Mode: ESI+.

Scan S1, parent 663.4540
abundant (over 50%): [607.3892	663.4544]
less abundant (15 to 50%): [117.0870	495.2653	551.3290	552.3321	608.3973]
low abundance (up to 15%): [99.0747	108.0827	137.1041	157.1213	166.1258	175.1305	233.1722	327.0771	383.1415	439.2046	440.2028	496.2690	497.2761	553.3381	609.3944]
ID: Formula C42H63O4P, ion [M+H]+. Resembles Tris(2,4-di-tert-butylphenyl)phosphate (CC(C)(C)c1ccc(OP(=O)(Oc2ccc(C(C)(C)C)cc2C(C)(C)C)Oc2ccc(C(C)(C)C)cc2C(C)(C)C)c(C(C)(C)C)c1) but not peak for peak; possibly an isomer. Belongs to Organic acids and derivatives > Organic phosphoric acids and derivatives. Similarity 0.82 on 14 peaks. RT 382 s.
Annotated peaks: 383.1415: C22H24O4P+ | 439.2046: C26H32O4P+ | 495.2653: C30H40O4P+ loss of C12H24 | 497.2761: C30H42O4P+ loss of C12H22 | 551.3290: C34H48O4P+ loss of C8H16 | 607.3892: C38H56O4P+ loss of C4H8 | 663.4544: precursor

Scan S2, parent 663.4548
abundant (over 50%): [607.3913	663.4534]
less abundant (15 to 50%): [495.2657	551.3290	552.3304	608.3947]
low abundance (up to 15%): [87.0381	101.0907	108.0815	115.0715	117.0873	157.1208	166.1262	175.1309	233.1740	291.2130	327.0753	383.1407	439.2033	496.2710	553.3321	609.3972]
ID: Tentative: Tris(2,4-di-tert-butylphenyl)phosphate (C42H63O4P, [M+H]+), CC(C)(C)c1ccc(OP(=O)(Oc2ccc(C(C)(C)C)cc2C(C)(C)C)Oc2ccc(C(C)(C)C)cc2C(C)(C)C)c(C(C)(C)C)c1, or a close isomer. Compound class: Organic acids and derivatives > Organic phosphoric acids and derivatives. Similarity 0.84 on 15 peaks. RT 383 s.
Annotated peaks: 327.0753: C18H16O4P+ | 383.1407: C22H24O4P+ | 439.2033: C26H32O4P+ | 495.2657: C30H40O4P+ loss of C12H24 | 551.3290: C34H48O4P+ loss of C8H16 | 607.3913: C38H56O4P+ loss of C4H8 | 663.4534: precursor

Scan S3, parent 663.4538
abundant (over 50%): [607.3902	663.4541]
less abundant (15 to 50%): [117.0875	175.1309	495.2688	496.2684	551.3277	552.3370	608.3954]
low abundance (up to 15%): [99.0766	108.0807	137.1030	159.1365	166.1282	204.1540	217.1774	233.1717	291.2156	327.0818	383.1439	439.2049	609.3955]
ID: C42H63O4P, [M+H]+: Tris(2,4-di-tert-butylphenyl)phosphate or an isomer (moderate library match). CC(C)(C)c1ccc(OP(=O)(Oc2ccc(C(C)(C)C)cc2C(C)(C)C)Oc2ccc(C(C)(C)C)cc2C(C)(C)C)c(C(C)(C)C)c1. Class: Organic acids and derivatives / Organic phosphoric acids and derivatives. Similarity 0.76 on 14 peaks. RT 381 s.
Annotated peaks: 439.2049: C26H32O4P+ | 495.2688: C30H40O4P+ loss of C12H24 | 551.3277: C34H48O4P+ loss of C8H16 | 607.3902: C38H56O4P+ loss of C4H8 | 663.4541: precursor

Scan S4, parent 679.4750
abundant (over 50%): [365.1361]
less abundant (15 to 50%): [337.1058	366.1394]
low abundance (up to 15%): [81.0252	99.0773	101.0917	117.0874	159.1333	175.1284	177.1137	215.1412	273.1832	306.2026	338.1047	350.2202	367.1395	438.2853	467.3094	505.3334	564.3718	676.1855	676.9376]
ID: C34H58F3N10O+ fits the precursor and fragments; [M+H]+ of C34H57F3N10O. Structure not assigned. RT 379 s.

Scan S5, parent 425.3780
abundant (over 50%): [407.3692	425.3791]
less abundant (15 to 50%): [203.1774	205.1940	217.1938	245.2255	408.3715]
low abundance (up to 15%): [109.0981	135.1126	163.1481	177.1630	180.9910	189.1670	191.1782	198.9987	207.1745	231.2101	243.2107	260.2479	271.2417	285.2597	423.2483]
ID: Ion formula C30H49O+; adduct and structure open. RT 391 s.
Annotated peaks: 163.1481: C12H19+ | 177.1630: C13H21+ | 191.1782: C14H23+ | 203.1774: C15H23+ | 205.1940: C15H25+ | 207.1745: C14H23O+ | 217.1938: C16H25+ | 231.2101: C17H27+ loss of C13H22O | 243.2107: C18H27+ loss of C12H22O | 245.2255: C18H29+ loss of C12H20O | 271.2417: C20H31+ loss of C10H18O | 407.3692: C30H47+ loss of H2O

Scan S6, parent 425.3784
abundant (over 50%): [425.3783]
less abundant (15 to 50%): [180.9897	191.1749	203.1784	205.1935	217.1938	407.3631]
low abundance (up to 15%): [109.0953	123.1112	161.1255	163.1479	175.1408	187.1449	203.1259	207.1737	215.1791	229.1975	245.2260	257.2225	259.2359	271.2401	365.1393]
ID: Ion formula C30H49O+; adduct and structure open. Class: Prenol lipids. RT 392 s.
Annotated peaks: 163.1479: C12H19+ | 203.1784: C15H23+ | 205.1935: C15H25+ | 207.1737: C14H23O+ | 215.1791: C16H23+ | 217.1938: C16H25+ | 245.2260: C18H29+ loss of C12H20O | 257.2225: C19H29+ loss of C11H20O | 271.2401: C20H31+ loss of C10H18O | 407.3631: C30H47+ loss of H2O | 425.3783: precursor

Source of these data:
Source: Homo sapiens
Mass spectrometer: maXis
Clinical group: healthy
Material: skin
Data set: DrugMetabolism
Tags: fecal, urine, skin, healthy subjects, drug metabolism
